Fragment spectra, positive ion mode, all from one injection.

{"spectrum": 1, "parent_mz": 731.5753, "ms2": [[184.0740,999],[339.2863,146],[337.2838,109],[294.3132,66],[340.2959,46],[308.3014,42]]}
Unassigned. RT 700 s.

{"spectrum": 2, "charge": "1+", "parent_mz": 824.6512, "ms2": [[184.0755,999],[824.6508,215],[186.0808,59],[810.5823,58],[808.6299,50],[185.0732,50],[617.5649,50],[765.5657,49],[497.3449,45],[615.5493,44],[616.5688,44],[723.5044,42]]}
Lipid: PC O-40:4 (C48H90NO7P, [M+H]+). RT 706 s.

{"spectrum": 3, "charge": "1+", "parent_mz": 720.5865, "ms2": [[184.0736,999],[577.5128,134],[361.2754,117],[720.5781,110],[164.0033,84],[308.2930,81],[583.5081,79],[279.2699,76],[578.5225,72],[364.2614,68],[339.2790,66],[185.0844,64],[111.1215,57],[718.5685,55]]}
[M+H]+ of PC O-32:0, C40H82NO7P (rule-based lipid annotation). RT 709 s.
Assigned peaks: 279.2699 C19H35O+; 308.2930 C20H38NO+; 578.5225 C33H73NO4P+; 583.5081 C39H67O3+

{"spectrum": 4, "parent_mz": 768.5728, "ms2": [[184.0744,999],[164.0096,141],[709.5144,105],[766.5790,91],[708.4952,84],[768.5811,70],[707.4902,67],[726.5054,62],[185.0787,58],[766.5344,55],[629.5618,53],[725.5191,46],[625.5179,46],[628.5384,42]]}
No confident match or formula. RT 735 s.

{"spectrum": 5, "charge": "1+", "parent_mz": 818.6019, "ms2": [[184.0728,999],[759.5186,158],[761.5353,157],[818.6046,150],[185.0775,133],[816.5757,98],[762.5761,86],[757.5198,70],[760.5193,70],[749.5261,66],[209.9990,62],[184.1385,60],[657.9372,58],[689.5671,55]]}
ether phosphatidylcholine; PC O-40:7; C48H84NO7P; [M+H]+. RT 747 s.
Assigned peaks: 762.5761 C45H81NO6P+; 818.6046 precursor

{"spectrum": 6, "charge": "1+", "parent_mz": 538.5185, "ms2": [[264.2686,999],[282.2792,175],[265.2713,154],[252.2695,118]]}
[M+H]+ of Cer 18:1;O2/16:0, C34H67NO3 (rule-based lipid annotation). RT 749 s.
Assigned peaks: 252.2695 C17H34N+; 264.2686 C18H34N+; 282.2792 C18H36NO+

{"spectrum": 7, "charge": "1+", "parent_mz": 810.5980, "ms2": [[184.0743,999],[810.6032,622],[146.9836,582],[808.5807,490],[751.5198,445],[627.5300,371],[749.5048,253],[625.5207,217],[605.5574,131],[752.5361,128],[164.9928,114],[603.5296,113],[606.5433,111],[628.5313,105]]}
Ion formula C44H86NNaO8P+; adduct and structure open. Likely class: Glycerophospholipids. (p = 0.95). RT 749 s.
Assigned peaks: 146.9836 C4H4O4P+; 751.5198 C41H77NaO8P+; 810.6032 precursor

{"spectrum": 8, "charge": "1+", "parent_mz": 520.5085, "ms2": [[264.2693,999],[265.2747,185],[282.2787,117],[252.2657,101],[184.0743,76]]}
Lipid: Cer 18:1;O2/16:0 (C34H67NO3, [M+H-H2O]+). RT 752 s.
Assigned peaks: 252.2657 C17H34N+; 264.2693 C18H34N+; 282.2787 C18H36NO+

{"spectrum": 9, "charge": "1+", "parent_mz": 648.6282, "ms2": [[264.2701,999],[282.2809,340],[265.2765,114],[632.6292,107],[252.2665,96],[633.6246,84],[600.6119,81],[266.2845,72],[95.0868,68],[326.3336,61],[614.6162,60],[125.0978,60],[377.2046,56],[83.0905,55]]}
Head-group and chain ions give ceramide: Cer 18:1;O2/24:1, C42H81NO3, [M+H]+. RT 753 s.
Assigned peaks: 95.0868 C7H11+; 252.2665 C17H34N+; 264.2701 C18H34N+; 266.2845 C18H36N+; 282.2809 C18H36NO+; 600.6119 C41H78NO+

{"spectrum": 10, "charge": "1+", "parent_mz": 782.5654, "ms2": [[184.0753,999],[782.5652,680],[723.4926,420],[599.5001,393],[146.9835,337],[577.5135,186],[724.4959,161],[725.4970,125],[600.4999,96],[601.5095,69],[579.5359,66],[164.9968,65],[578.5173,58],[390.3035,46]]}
[M+Na]+ of C42H82NO8P. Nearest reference: PC 34:1; the fit is partial. RT 755 s.
Assigned peaks: 146.9835 C4H4O4P+; 723.4926 C39H73NaO8P+; 782.5652 precursor

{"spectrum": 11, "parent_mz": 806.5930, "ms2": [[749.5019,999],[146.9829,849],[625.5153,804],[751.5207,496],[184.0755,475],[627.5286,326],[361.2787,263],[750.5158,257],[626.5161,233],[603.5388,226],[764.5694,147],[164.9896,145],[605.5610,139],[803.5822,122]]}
Not annotated. RT 761 s.

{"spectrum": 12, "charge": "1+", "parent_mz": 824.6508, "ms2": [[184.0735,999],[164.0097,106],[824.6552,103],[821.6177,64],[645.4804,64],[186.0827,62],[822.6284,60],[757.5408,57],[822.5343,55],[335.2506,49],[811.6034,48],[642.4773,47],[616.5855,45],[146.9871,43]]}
Lipid: PC O-40:4 (C48H90NO7P, [M+H]+). RT 761 s.
Assigned peaks: 164.0097 C4H7NO4P+; 642.4773 C36H69NO6P+; 645.4804 C36H70O7P+; 824.6552 precursor

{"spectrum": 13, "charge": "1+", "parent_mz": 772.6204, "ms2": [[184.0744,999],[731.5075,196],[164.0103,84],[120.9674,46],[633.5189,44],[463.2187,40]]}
Lipid: PC O-36:2 (C44H86NO7P, [M+H]+). RT 773 s.
Assigned peaks: 120.9674 C2H2O4P+; 164.0103 C4H7NO4P+; 633.5189 C36H74O6P+

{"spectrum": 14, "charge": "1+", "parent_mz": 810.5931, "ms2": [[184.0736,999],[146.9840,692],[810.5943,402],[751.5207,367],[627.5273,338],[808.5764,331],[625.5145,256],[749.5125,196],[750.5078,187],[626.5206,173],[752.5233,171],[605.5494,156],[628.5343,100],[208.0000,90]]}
Ion formula C44H86NNaO8P+; adduct and structure open. Likely class: Glycerophospholipids. (p = 0.95). RT 779 s.
Assigned peaks: 146.9840 C4H4O4P+; 751.5207 C41H77NaO8P+; 810.5943 precursor

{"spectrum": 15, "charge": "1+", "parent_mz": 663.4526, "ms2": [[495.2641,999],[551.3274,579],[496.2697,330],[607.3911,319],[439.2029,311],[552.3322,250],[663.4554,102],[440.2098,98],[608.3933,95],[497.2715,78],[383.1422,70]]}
[M+H]+ of Tris(2,4-di-tert-butylphenyl)phosphate (C42H63O4P); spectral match. CC(C)(C)c1ccc(OP(=O)(Oc2ccc(C(C)(C)C)cc2C(C)(C)C)Oc2ccc(C(C)(C)C)cc2C(C)(C)C)c(C(C)(C)C)c1. Class: Organic phosphoric acids and derivatives. RT 783 s.
Assigned peaks: 383.1422 C22H24O4P+; 439.2029 C26H32O4P+; 495.2641 C30H40O4P+; 551.3274 C34H48O4P+; 607.3911 C38H56O4P+; 663.4554 precursor

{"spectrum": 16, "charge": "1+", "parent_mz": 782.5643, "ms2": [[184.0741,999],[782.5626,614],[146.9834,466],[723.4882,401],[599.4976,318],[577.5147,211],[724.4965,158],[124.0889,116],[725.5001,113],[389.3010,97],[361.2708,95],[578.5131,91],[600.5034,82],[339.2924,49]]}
Level 3: C42H82NO8P | [M+Na]+ | PC 34:1 or isomer. RT 786 s.
Assigned peaks: 146.9834 C4H4O4P+; 782.5626 precursor

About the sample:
Source: Homo sapiens
MS platform: maXis
Study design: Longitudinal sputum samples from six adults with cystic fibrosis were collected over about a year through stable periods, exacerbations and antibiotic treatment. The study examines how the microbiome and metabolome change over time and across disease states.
Sample: extract: ethyl acetate and methanol; material: sputum; method: Bruker maXis Impact II, C18 reversed-phase LC-MS/MS; clinical group: cystic fibrosis
Study: Longitudinal CF Sputum Samples
Repository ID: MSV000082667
